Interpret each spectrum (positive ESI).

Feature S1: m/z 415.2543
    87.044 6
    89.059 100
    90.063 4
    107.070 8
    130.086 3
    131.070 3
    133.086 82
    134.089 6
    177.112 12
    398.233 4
[M+H]+ of C18H38O10. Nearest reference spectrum Nonaethylene glycol, OCCOCCOCCOCCOCCOCCOCCOCCOCCO; the fit is partial, so an isomer is as likely. It comes off at 7.3 min.
Peak assignments: 131.070: C6H11O3+; 107.070: C4H11O3+; 89.059: C4H9O2+; 87.044: C4H7O2+

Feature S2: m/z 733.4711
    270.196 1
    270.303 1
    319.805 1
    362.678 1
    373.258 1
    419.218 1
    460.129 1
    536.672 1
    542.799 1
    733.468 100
Unassigned. It comes off at 8.6 min.

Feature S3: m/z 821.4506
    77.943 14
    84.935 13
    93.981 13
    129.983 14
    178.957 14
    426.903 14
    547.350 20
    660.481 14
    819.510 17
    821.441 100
No annotation. It comes off at 7.9 min.

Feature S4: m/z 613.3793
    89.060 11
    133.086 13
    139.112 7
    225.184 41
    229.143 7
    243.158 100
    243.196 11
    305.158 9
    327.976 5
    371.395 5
The ion is C29H57O13+. This ion alone may not settle the call. It comes off at 7.8 min.
Peak assignments: 305.158: C14H25O7+; 243.158: C13H23O4+; 229.143: C12H21O4+; 225.184: C14H25O2+; 139.112: C9H15O+; 89.060: C4H9O2+

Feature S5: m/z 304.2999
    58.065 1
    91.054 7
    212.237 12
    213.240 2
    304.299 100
Benzododecinium, CCCCCCCCCCCC[N+](C)(C)Cc1ccccc1 or a close isomer (C21H38N, [M]+). It comes off at 8.8 min.
Candidates for C21H38N [M]+, with the chance of each: Benzododecinium, CCCCCCCCCCCC[N+](C)(C)Cc1ccccc1 0.97; none of these 0.03
Peak assignments: 304.299: precursor; 212.237: C14H30N+; 91.054: C7H7+; 58.065: C3H8N+

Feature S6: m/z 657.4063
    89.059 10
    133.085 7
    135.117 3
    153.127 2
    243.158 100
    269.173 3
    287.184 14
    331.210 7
The ion is C31H61O14+. This ion alone may not settle the call. It comes off at 7.1 min.
Peak assignments: 331.210: C17H31O6+; 287.184: C15H27O5+; 243.158: C13H23O4+; 89.059: C4H9O2+

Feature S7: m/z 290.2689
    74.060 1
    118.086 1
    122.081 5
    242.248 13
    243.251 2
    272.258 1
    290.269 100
Likely formula C16H35NO3 ([M+H]+, ion C16H36NO3+). Class: Organonitrogen compounds. It comes off at 7.6 min.
Candidates for C16H35NO3 [M+H]+, with the chance of each: N,N-bis(2-hydroxyethyl)dodecan-1-amine oxide, CCCCCCCCCCCC[N+]([O-])(CCO)CCO 0.46; none of these 0.54
Peak assignments: 290.269: precursor; 272.258: C16H34NO2+; 242.248: C15H32NO+; 122.081: C4H12NO3+; 118.086: C5H12NO2+; 74.060: C3H8NO+

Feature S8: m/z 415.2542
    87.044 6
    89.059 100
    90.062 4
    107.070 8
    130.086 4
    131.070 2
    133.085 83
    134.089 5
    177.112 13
Level 3: C18H38O10 | [M+H]+ | Nonaethylene glycol or isomer | OCCOCCOCCOCCOCCOCCOCCOCCOCCO. It comes off at 8.1 min.
Peak assignments: 131.070: C6H11O3+; 107.070: C4H11O3+; 89.059: C4H9O2+; 87.044: C4H7O2+

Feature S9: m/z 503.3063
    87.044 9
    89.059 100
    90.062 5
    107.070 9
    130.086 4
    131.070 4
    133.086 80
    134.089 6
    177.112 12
[M+H]+, C22H46O12, C(COCCOCCOCCO)OCCOCCOCCOCCOCCOCCOCCO, undecaethylene glycol [level 2] A positional isomer or stereoisomer could give the same spectrum. It comes off at 8.2 min.
Peak assignments: 131.070: C6H11O3+; 107.070: C4H11O3+ (piece *OCCOCCO); 89.059: C4H9O2+ (piece *CCOCCO); 87.044: C4H7O2+

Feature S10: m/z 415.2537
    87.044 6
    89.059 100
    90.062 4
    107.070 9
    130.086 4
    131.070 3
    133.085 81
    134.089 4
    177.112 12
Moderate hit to Nonaethylene glycol, OCCOCCOCCOCCOCCOCCOCCOCCOCCO; C18H38O10 as [M+H]+. The formula is firmer than the structure. It comes off at 7.8 min.
Peak assignments: 131.070: C6H11O3+; 107.070: C4H11O3+; 89.059: C4H9O2+; 87.044: C4H7O2+

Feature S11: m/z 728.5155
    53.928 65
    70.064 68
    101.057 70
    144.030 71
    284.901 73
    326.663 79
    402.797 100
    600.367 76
No annotation. It comes off at 8.8 min.

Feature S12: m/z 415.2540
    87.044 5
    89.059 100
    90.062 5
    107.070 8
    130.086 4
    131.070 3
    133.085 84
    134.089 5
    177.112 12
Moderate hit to Nonaethylene glycol, OCCOCCOCCOCCOCCOCCOCCOCCOCCO; C18H38O10 as [M+H]+. The formula is firmer than the structure. It comes off at 8.4 min.
Peak assignments: 131.070: C6H11O3+; 107.070: C4H11O3+; 89.059: C4H9O2+; 87.044: C4H7O2+

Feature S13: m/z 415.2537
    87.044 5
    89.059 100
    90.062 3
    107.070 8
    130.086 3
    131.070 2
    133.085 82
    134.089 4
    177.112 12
[M+H]+ of C18H38O10. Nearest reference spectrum Nonaethylene glycol, C(COCCOCCOCCOCCO)OCCOCCOCCOCCO; the fit is partial, so an isomer is as likely. It comes off at 7.9 min.
Peak assignments: 131.070: C6H11O3+; 107.070: C4H11O3+; 89.059: C4H9O2+; 87.044: C4H7O2+

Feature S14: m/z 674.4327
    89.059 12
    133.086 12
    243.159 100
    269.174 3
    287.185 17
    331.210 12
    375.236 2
Likely formula C31H60O14 ([M+NH4]+, ion C31H64NO14+). It comes off at 7.1 min.
Candidates for C31H60O14 [M+NH4]+, with the chance of each: O=C(O)CCCCCCCCCC(=O)OCCOCCOCCOCCOCCOCCOCCOCCOCCOCCO (in silico) 0.09; O=C(CCCCCCCCCC(=O)OCCOCCOCCOCCOCCOCCO)OCCOCCOCCOCCO (in silico) 0.03; none of these 0.88
Peak assignments: 331.210: C17H31O6+; 287.185: C15H27O5+; 243.159: C13H23O4+; 89.059: C4H9O2+

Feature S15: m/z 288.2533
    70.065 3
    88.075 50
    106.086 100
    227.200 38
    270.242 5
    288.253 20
[M+H]+, C16H33NO3, CCCCCCCCCCCC(=O)N(CCO)CCO, Lauryl diethanolamide [level 2] The spectrum does not place double bonds or branches. It comes off at 8.6 min.
Peak assignments: 288.253: precursor; 270.242: C16H32NO2+; 227.200: C14H27O2+; 106.086: C4H12NO2+; 88.075: C4H10NO+; 70.065: C4H8N+

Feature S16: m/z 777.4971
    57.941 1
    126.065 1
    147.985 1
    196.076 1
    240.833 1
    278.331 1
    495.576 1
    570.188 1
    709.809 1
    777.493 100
Unknown. It comes off at 8.8 min.

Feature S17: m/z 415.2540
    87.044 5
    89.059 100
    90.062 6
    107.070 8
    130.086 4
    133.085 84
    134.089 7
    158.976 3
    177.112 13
C18H38O10, [M+H]+: Nonaethylene glycol or an isomer (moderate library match). OCCOCCOCCOCCOCCOCCOCCOCCOCCO. It comes off at 8.1 min.
Peak assignments: 107.070: C4H11O3+; 89.059: C4H9O2+; 87.044: C4H7O2+

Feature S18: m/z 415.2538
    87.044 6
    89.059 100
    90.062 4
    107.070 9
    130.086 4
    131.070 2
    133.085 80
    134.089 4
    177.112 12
Formula C18H38O10, ion [M+H]+. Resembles Nonaethylene glycol (OCCOCCOCCOCCOCCOCCOCCOCCOCCO) but not peak for peak; possibly an isomer. It comes off at 8.8 min.
Peak assignments: 131.070: C6H11O3+; 107.070: C4H11O3+; 89.059: C4H9O2+; 87.044: C4H7O2+

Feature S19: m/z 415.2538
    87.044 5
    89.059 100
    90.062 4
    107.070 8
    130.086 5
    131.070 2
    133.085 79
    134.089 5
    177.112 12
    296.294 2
C18H38O10, [M+H]+: Nonaethylene glycol or an isomer (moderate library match). OCCOCCOCCOCCOCCOCCOCCOCCOCCO. It comes off at 8.8 min.
Peak assignments: 131.070: C6H11O3+; 107.070: C4H11O3+; 89.059: C4H9O2+; 87.044: C4H7O2+

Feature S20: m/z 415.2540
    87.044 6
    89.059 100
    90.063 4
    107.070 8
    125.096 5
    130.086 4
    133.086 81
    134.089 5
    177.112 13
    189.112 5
Level 3: C18H38O10 | [M+H]+ | Nonaethylene glycol or isomer | OCCOCCOCCOCCOCCOCCOCCOCCOCCO. It comes off at 8.5 min.
Peak assignments: 107.070: C4H11O3+; 89.059: C4H9O2+; 87.044: C4H7O2+

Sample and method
Source given for the study: environmental samples
Acquired on: LTQ Orbitrap Elite
Sample: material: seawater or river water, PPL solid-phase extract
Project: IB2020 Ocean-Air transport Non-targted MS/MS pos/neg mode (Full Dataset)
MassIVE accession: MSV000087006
